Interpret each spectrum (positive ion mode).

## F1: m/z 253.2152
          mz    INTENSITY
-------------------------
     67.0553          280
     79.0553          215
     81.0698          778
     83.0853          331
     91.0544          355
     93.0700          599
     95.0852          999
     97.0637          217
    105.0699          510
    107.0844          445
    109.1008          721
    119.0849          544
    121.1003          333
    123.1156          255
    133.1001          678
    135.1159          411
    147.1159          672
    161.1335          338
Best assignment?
Ion formula C16H29O2+; adduct and structure open. Retention 5.3 min.
Fragment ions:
135.1159 C10H15+ (loss of C6H14O2)
133.1001 C10H13+ (loss of C6H16O2)
123.1156 C9H15+ (loss of C7H14O2)
121.1003 C9H13+ (loss of C7H16O2)
119.0849 C9H11+ (loss of C7H18O2)
109.1008 C8H13+ (loss of C8H16O2)
107.0844 C8H11+ (loss of C8H18O2)
105.0699 C8H9+ (loss of C8H20O2)
97.0637 C6H9O+ (loss of C10H20O)
95.0852 C7H11+ (loss of C9H18O2)
93.0700 C7H9+ (loss of C9H20O2)
91.0544 C7H7+ (loss of C9H22O2)
83.0853 C6H11+ (loss of C10H18O2)
81.0698 C6H9+ (loss of C10H20O2)

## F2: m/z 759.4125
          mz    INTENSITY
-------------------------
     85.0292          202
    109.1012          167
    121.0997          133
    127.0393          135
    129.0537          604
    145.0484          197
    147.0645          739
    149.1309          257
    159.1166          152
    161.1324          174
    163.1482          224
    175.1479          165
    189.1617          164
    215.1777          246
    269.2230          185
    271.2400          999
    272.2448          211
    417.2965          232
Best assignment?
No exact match. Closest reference: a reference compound, CC1OC(OC2C(CO)OC(OC3CCC4(C)C5CCC(C)(C(CO)OC6OC(CO)C(O)C(O)C6O)CC5=CCC4C3(C)C)C(O)C2O)C(O)C(O)C1O ([M+H]+ 793.4216), shifted by -34.0055 (-H2O2). That gives C38H62O15 ([M+H]+). The link is tentative. Retention 5.4 min.
Fragment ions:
271.2400 C20H31+
175.1479 C13H19+
163.1482 C12H19+
161.1324 C12H17+
159.1166 C12H15+
147.0645 C6H11O4+
145.0484 C6H9O4+
129.0537 C6H9O3+
127.0393 C6H7O3+
109.1012 C8H13+

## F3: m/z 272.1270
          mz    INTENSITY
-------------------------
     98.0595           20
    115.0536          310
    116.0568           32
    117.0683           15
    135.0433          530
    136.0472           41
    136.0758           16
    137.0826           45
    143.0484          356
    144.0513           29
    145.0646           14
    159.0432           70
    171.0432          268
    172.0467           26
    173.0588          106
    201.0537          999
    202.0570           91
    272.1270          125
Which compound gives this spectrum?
[M+H]+, C16H17NO3, O=C(C=CC=Cc1ccc2c(c1)OCO2)N1CCCC1, Piperyline [level 2]. (Benzodioxoles). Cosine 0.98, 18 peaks. Retention 5.6 min.
Fragment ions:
272.1270 precursor
201.0537 C12H9O3+ (piece *C(=O)C=CC=Cc1ccc2c(c1)OCO2)
173.0588 C11H9O2+ (piece *C=CC=Cc1ccc2c(c1)OCO2)
171.0432 C11H7O2+ (loss of C5H11NO)
159.0432 C10H7O2+ (loss of C6H11NO)
145.0646 C10H9O+ (loss of C6H9NO2)
143.0484 C10H7O+ (loss of C6H11NO2)
136.0758 C8H10NO+ (loss of C8H8O2)
135.0433 C8H7O2+ (loss of C8H11NO)
115.0536 C9H7+ (loss of C7H11NO3)
98.0595 C5H8NO+ (piece *C(=O)N1CCCC1)

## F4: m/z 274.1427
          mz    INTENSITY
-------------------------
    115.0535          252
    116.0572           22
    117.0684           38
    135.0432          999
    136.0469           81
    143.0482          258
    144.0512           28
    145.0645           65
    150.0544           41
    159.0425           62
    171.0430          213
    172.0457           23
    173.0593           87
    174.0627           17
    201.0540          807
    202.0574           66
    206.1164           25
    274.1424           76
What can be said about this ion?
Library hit: Piperlonguminine; C16H19NO3; [M+H]+; CC(C)CNC(=O)C=CC=Cc1ccc2c(c1)OCO2. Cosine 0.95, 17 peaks. Retention 5.8 min.
Fragment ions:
274.1424 precursor
206.1164 C12H16NO2+ (loss of C4H4O)
201.0540 C12H9O3+ (piece *C(=O)C=CC=Cc1ccc2c(c1)OCO2)
173.0593 C11H9O2+ (piece *C=CC=Cc1ccc2c(c1)OCO2)
171.0430 C11H7O2+ (loss of C5H13NO)
150.0544 C8H8NO2+ (loss of C8H12O)
145.0645 C10H9O+ (loss of C6H11NO2)
143.0482 C10H7O+ (loss of C6H13NO2)
135.0432 C8H7O2+ (loss of C8H13NO)
115.0535 C9H7+ (loss of C7H13NO3)

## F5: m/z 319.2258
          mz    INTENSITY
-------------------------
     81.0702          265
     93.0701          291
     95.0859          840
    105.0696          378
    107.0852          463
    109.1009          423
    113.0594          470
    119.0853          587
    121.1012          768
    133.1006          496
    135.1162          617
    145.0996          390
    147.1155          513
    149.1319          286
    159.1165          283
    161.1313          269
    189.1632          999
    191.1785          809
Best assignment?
Level 3: related to the [M+H]+ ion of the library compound, CC1=CCC(C(C)(C)O)CCC(C)=CCCC(C(=O)O)=CCC1, with -H2 (-2.0157 Da). Likely C20H30O3, observed as [M+H]+. Treat the relationship as a lead only. Retention 5.9 min.
Fragment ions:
189.1632 C14H21+ (loss of C6H10O3)
161.1313 C12H17+ (loss of C8H14O3)
159.1165 C12H15+ (loss of C8H16O3)
149.1319 C11H17+ (loss of C9H14O3)
147.1155 C11H15+ (loss of C9H16O3)
135.1162 C10H15+ (loss of C10H16O3)
133.1006 C10H13+ (loss of C10H18O3)
121.1012 C9H13+ (loss of C11H18O3)
119.0853 C9H11+
109.1009 C8H13+
107.0852 C8H11+
105.0696 C8H9+
95.0859 C7H11+
93.0701 C7H9+
81.0702 C6H9+

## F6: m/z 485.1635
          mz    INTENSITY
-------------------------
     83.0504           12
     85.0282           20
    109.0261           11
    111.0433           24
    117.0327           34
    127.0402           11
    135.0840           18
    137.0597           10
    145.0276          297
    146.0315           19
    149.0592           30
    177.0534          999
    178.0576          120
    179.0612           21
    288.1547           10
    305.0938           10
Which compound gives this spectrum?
Ion formula C22H29O12+; adduct and structure open. Retention 5.9 min.
Fragment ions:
177.0534 C10H9O3+
145.0276 C9H5O2+

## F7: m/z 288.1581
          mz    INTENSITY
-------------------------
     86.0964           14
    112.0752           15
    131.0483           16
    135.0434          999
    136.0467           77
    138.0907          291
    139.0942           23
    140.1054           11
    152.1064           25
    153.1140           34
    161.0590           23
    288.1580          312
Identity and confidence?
[M+H]+, C17H21NO3, O=C(C=CCCc1ccc2c(c1)OCO2)N1CCCCC1, Piperanine [level 2]. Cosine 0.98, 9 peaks. Retention 6.0 min.
Fragment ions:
288.1580 precursor
161.0590 C10H9O2+ (loss of C7H13NO)
152.1064 C9H14NO+ (piece *CC=CC(=O)N1CCCCC1)
138.0907 C8H12NO+ (piece *C=CC(=O)N1CCCCC1)
135.0434 C8H7O2+ methylenedioxybenzyl or methoxybenzoyl
131.0483 C9H7O+ (loss of C8H15NO2)

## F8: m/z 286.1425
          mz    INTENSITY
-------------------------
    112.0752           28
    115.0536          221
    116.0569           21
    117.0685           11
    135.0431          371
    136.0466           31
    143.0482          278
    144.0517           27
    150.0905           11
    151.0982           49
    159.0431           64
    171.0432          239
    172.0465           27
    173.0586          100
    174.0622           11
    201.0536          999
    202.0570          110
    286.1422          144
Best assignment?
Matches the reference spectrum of Piperine. Formula C17H19NO3, ion [M+H]+, structure O=C(C=CC=Cc1ccc2c(c1)OCO2)N1CCCCC1. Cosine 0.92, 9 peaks. Retention 6.0 min.
Fragment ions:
286.1422 precursor
201.0536 C12H9O3+ (piece *C(=O)C=CC=Cc1ccc2c(c1)OCO2)
173.0586 C11H9O2+ (piece *C=CC=Cc1ccc2c(c1)OCO2)
171.0432 C11H7O2+ (loss of C6H13NO)
159.0431 C10H7O2+ (loss of C7H13NO)
150.0905 C9H12NO+ (loss of C8H8O2)
143.0482 C10H7O+ (loss of C7H13NO2)
135.0431 C8H7O2+ (loss of C9H13NO)
115.0536 C9H7+ (loss of C8H13NO3)
112.0752 C6H10NO+ (piece *C(=O)N1CCCCC1)

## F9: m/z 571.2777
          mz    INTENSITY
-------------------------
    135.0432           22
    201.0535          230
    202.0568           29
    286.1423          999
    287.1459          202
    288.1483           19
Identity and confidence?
Ion formula C34H39N2O6+; adduct and structure open. Retention 6.1 min.
Fragment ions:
286.1423 C17H20NO3+
201.0535 C12H9O3+

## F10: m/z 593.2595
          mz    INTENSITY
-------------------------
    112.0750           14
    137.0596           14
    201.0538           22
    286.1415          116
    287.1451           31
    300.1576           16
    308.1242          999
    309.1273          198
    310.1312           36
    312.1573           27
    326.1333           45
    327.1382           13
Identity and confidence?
Ion formula C34H38N2NaO6+; adduct and structure open. Retention 6.1 min.
Fragment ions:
308.1242 C17H19NNaO3+

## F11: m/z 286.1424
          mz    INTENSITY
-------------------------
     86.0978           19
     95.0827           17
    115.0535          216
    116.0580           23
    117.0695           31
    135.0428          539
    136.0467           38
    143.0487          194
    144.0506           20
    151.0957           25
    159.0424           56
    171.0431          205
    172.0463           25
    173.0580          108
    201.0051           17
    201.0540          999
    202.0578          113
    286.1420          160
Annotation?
Neutral formula C17H19NO3 ([M+H]+); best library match Piperine, SMILES O=C(C=CC=Cc1ccc2c(c1)OCO2)N1CCCCC1. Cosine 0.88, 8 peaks. Retention 6.3 min.
Fragment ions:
286.1420 precursor
201.0540 C12H9O3+ (piece *C(=O)C=CC=Cc1ccc2c(c1)OCO2)
171.0431 C11H7O2+ (loss of C6H13NO)
143.0487 C10H7O+ (loss of C7H13NO2)
135.0428 C8H7O2+ (loss of C9H13NO)
117.0695 C9H9+ (loss of C8H11NO3)
115.0535 C9H7+ (loss of C8H13NO3)

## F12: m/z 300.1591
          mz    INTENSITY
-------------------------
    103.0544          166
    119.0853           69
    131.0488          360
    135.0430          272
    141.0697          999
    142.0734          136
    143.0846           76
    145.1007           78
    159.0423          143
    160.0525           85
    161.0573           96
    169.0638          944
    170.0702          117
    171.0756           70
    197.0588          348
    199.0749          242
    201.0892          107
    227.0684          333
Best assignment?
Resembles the [M+H]+ spectrum of Piperlonguminine (CC(C)CNC(=O)C=CC=Cc1ccc2c(c1)OCO2, m/z 274.1438); the precursor differs by +C2H2. That gives C18H21NO3 ([M+H]+). The scaffold is a hypothesis. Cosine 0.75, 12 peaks. Retention 6.4 min.
Fragment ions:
227.0684 C14H11O3+ (loss of C4H11N)
199.0749 C13H11O2+ (loss of C5H11NO)
197.0588 C13H9O2+ (loss of C5H13NO)
169.0638 C12H9O+ (loss of C6H13NO2)
143.0846 C11H11+ (loss of C7H11NO3)
141.0697 C11H9+ (loss of C7H13NO3)
135.0430 C8H7O2+ (loss of C10H15NO)
131.0488 C9H7O+ (loss of C9H15NO2)
103.0544 C8H7+ (loss of C10H15NO3)

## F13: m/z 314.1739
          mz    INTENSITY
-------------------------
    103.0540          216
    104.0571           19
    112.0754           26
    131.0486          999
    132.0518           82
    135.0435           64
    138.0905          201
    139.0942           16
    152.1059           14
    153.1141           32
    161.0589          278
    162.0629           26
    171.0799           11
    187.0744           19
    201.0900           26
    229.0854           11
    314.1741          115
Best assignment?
Ion formula C19H24NO3+; adduct and structure open. Class: Benzodioxoles. Retention 6.5 min.
Fragment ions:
314.1741 precursor
161.0589 C10H9O2+ (loss of C9H15NO)
138.0905 C8H12NO+ (loss of C11H12O2)
135.0435 C8H7O2+ (loss of C11H17NO)
131.0486 C9H7O+ (loss of C10H17NO2)
103.0540 C8H7+

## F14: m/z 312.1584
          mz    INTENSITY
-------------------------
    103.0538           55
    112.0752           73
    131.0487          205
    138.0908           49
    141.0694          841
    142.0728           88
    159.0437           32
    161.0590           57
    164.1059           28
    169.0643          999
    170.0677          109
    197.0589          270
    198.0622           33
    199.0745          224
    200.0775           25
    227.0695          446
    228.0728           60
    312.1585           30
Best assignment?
Ion formula C19H22NO3+; adduct and structure open. Class: Benzodioxoles. Retention 6.5 min.
Fragment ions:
312.1585 precursor
227.0695 C14H11O3+ (loss of C5H11N)
199.0745 C13H11O2+ (loss of C6H11NO)
197.0589 C13H9O2+ (loss of C6H13NO)
169.0643 C12H9O+ (loss of C7H13NO2)
161.0590 C10H9O2+ (loss of C9H13NO)
141.0694 C11H9+ (loss of C8H13NO3)
138.0908 C8H12NO+ (loss of C11H10O2)
131.0487 C9H7O+ (loss of C10H15NO2)
112.0752 C6H10NO+
103.0538 C8H7+

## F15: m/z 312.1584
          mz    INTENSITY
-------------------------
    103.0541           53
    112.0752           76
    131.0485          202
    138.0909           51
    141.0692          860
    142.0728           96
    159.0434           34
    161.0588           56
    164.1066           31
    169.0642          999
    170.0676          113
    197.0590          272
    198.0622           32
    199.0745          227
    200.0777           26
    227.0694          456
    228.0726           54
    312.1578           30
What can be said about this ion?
Ion formula C19H22NO3+; adduct and structure open. Class: Benzodioxoles. Retention 6.6 min.
Fragment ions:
312.1578 precursor
227.0694 C14H11O3+ (loss of C5H11N)
199.0745 C13H11O2+ (loss of C6H11NO)
197.0590 C13H9O2+ (loss of C6H13NO)
169.0642 C12H9O+ (loss of C7H13NO2)
161.0588 C10H9O2+ (loss of C9H13NO)
141.0692 C11H9+ (loss of C8H13NO3)
138.0909 C8H12NO+ (loss of C11H10O2)
131.0485 C9H7O+ (loss of C10H15NO2)
112.0752 C6H10NO+
103.0541 C8H7+

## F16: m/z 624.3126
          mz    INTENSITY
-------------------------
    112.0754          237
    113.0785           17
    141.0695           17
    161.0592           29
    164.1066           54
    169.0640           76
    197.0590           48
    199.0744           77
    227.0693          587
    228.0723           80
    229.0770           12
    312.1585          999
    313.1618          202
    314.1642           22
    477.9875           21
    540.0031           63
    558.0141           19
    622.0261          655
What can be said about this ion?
Not annotated. Retention 6.6 min.

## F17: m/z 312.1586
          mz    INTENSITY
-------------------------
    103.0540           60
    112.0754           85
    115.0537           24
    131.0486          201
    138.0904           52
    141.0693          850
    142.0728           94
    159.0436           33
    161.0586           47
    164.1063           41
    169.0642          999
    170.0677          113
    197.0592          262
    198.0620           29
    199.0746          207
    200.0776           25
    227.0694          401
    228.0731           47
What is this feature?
Ion formula C19H22NO3+; adduct and structure open. Class: Benzodioxoles. Retention 6.6 min.
Fragment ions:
227.0694 C14H11O3+ (loss of C5H11N)
199.0746 C13H11O2+ (loss of C6H11NO)
197.0592 C13H9O2+ (loss of C6H13NO)
169.0642 C12H9O+ (loss of C7H13NO2)
164.1063 C10H14NO+ (loss of C9H8O2)
161.0586 C10H9O2+ (loss of C9H13NO)
141.0693 C11H9+ (loss of C8H13NO3)
138.0904 C8H12NO+ (loss of C11H10O2)
131.0486 C9H7O+ (loss of C10H15NO2)
112.0754 C6H10NO+
103.0540 C8H7+

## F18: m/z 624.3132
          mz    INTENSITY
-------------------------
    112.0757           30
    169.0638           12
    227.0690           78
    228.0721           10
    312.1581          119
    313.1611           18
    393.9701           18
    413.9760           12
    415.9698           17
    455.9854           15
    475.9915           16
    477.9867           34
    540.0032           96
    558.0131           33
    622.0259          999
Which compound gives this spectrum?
Unknown. Retention 6.6 min.

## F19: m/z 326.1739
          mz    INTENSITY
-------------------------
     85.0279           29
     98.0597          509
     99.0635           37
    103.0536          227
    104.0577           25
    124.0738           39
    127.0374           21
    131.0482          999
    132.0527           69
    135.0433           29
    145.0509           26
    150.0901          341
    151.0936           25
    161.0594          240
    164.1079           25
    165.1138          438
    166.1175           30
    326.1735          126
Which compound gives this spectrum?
Ion formula C20H24NO3+; adduct and structure open. Class: Benzodioxoles. Retention 6.7 min.
Fragment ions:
326.1735 precursor
165.1138 C10H15NO+•
161.0594 C10H9O2+ (loss of C10H15NO)
150.0901 C9H12NO+ (loss of C11H12O2)
131.0482 C9H7O+ (loss of C11H17NO2)
103.0536 C8H7+
98.0597 C5H8NO+

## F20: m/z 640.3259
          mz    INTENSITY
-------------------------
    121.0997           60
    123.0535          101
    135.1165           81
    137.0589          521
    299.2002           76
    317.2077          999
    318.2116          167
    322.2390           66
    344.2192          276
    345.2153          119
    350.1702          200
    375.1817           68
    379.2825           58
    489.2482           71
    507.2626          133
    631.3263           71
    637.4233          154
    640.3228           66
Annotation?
Not annotated. Retention 6.8 min.

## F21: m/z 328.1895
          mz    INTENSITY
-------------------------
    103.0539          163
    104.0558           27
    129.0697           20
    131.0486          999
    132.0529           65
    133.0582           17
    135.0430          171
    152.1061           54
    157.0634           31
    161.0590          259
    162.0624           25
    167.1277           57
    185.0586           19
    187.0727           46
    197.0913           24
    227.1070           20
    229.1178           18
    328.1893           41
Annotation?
Ion formula C20H26NO3+; adduct and structure open. Retention 6.8 min.
Fragment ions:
328.1893 precursor
161.0590 C10H9O2+ (loss of C10H17NO)
152.1061 C9H14NO+ (loss of C11H12O2)
135.0430 C8H7O2+ (loss of C12H19NO)
131.0486 C9H7O+ (loss of C11H19NO2)
103.0539 C8H7+

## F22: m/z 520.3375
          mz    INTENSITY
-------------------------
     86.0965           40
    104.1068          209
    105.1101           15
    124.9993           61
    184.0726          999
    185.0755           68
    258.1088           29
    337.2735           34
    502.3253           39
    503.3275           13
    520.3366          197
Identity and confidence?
Lipid: LPC 18:2 (C26H50NO7P, [M+H]+). Retention 6.8 min.
Fragment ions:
520.3366 precursor
184.0726 C5H15NO4P+
124.9993 C2H6O4P+
104.1068 C5H14NO+

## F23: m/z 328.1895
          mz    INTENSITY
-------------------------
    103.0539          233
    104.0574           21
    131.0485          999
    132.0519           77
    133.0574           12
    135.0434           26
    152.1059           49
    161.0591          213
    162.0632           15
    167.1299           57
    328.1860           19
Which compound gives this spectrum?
Ion formula C20H26NO3+; adduct and structure open. Class: Benzodioxoles. Retention 6.8 min.
Fragment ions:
328.1860 precursor
161.0591 C10H9O2+ (loss of C10H17NO)
152.1059 C9H14NO+ (loss of C11H12O2)
131.0485 C9H7O+ (loss of C11H19NO2)
103.0539 C8H7+

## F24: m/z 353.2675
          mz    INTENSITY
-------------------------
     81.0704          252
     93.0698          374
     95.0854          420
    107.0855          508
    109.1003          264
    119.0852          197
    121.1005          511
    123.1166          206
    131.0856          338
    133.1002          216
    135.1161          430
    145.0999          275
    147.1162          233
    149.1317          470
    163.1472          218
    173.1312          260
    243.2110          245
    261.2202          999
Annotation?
C21H37O4+; most likely C21H36O4 as [M+H]+. No structure assigned. Retention 6.9 min.
Fragment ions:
261.2202 C18H29O+ (loss of C3H8O3)
243.2110 C18H27+ (loss of C3H10O4)
173.1312 C13H17+ (loss of C8H20O4)
163.1472 C12H19+ (loss of C9H18O4)
149.1317 C11H17+
147.1162 C11H15+
145.0999 C11H13+
135.1161 C10H15+
133.1002 C10H13+
131.0856 C10H11+
123.1166 C9H15+
121.1005 C9H13+
119.0852 C9H11+
109.1003 C8H13+
107.0855 C8H11+
95.0854 C7H11+
93.0698 C7H9+
81.0704 C6H9+

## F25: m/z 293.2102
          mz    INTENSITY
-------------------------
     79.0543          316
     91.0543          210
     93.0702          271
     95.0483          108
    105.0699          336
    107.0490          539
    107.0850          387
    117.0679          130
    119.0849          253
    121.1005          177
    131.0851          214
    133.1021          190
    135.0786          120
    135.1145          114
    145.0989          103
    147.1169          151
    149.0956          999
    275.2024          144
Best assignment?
Ion formula C18H29O3+; adduct and structure open. Retention 7.0 min.
Fragment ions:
149.0956 C10H13O+ (loss of C8H16O2)
147.1169 C11H15+ (loss of C7H14O3)
131.0851 C10H11+ (loss of C8H18O3)
121.1005 C9H13+ (loss of C9H16O3)
119.0849 C9H11+ (loss of C9H18O3)
107.0850 C8H11+ (loss of C10H18O3)
107.0490 C7H7O+ (loss of C11H22O2)
105.0699 C8H9+ (loss of C10H20O3)
95.0483 C6H7O+ (loss of C12H22O2)
93.0702 C7H9+
91.0543 C7H7+
79.0543 C6H7+

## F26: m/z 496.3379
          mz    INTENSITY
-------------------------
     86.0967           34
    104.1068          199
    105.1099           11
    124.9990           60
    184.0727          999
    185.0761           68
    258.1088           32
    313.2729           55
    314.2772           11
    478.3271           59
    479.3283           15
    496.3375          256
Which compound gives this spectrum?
Lipid: LPC 16:0 (C24H50NO7P, [M+H]+). Retention 7.0 min.
Fragment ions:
496.3375 precursor
478.3271 C24H49NO6P+ (loss of H2O)
313.2729 C19H37O3+ (loss of C5H14NO4P)
184.0727 C5H15NO4P+
124.9990 C2H6O4P+
104.1068 C5H14NO+

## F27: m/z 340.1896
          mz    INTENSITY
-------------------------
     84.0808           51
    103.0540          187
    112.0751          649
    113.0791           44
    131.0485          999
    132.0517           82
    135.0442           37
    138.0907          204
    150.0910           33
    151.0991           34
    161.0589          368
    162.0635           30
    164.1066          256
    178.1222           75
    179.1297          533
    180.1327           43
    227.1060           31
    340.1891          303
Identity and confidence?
Ion formula C21H26NO3+; adduct and structure open. Class: Benzodioxoles. Retention 7.0 min.
Fragment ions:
340.1891 precursor
179.1297 C11H17NO+•
178.1222 C11H16NO+ (loss of C10H10O2)
164.1066 C10H14NO+ (loss of C11H12O2)
161.0589 C10H9O2+ (loss of C11H17NO)
138.0907 C8H12NO+
131.0485 C9H7O+
112.0751 C6H10NO+
103.0540 C8H7+
84.0808 C5H10N+

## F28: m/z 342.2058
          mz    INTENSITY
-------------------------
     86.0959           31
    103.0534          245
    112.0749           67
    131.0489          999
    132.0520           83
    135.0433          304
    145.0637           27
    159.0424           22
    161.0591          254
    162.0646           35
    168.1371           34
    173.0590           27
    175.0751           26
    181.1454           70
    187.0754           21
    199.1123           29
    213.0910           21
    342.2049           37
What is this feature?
Ion formula C21H28NO3+; adduct and structure open. Retention 7.1 min.
Fragment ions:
342.2049 precursor
161.0591 C10H9O2+ (loss of C11H19NO)
135.0433 C8H7O2+
131.0489 C9H7O+
112.0749 C6H10NO+
103.0534 C8H7+

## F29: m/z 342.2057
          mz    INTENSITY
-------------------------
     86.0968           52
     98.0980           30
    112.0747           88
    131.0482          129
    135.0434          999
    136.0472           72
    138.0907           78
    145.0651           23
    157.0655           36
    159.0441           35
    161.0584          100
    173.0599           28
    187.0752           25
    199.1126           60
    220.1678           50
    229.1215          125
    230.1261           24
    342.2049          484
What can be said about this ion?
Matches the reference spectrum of Pipernonaline. Formula C21H27NO3, ion [M+H]+, structure O=C(C=CCCCCC=Cc1ccc2c(c1)OCO2)N1CCCCC1. (Organoheterocyclic compounds / Benzodioxoles). Retention 7.2 min.
Fragment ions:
342.2049 precursor
229.1215 C15H17O2+ (piece *C=CCCCCC=Cc1ccc2c(c1)OCO2)
220.1678 C14H22NO+ (piece *C=CCCCCC=CC(=O)N1CCCCC1)
187.0752 C12H11O2+ (loss of C9H17NO)
173.0599 C11H9O2+ (loss of C10H19NO)
161.0584 C10H9O2+ (piece *CC=Cc1ccc2c(c1)OCO2)
159.0441 C10H7O2+ (loss of C11H21NO)
145.0651 C10H9O+ (loss of C11H19NO2)
138.0907 C8H12NO+ (piece *C=CC(=O)N1CCCCC1)
135.0434 C8H7O2+
131.0482 C9H7O+
112.0747 C6H10NO+ (piece *C(=O)N1CCCCC1)
86.0968 C5H12N+ (piece *N1CCCCC1)

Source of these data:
Source given for the study: food metagenome
Instrument: maXis
This injection: food category: food_source_plant; setting: solid material, frozen; material: Hot_pepper_sauce; method: C18 reverse phase UHPLC, ESI positive, Bruker maXis impact HD; extract: ethanol-water (19:1)
Project: GFOP - Food - Beverage - Data set 1
